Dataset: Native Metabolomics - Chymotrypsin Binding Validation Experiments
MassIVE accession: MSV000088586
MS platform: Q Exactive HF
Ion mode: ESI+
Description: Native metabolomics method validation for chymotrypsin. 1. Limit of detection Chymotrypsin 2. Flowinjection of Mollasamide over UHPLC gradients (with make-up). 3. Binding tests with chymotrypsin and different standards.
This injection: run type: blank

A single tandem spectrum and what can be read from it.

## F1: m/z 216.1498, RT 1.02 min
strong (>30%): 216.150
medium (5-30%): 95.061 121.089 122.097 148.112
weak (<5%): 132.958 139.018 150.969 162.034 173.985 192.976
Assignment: C13H18N3+; most likely C13H17N3 as [M+H]+. No structure assigned.
Peak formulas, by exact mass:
95.061 C5H7N2+ loss of C8H11N
121.089 C8H11N+•
122.097 C8H12N+ loss of C5H6N2
148.112 C10H14N+ loss of C3H4N2
216.150 precursor
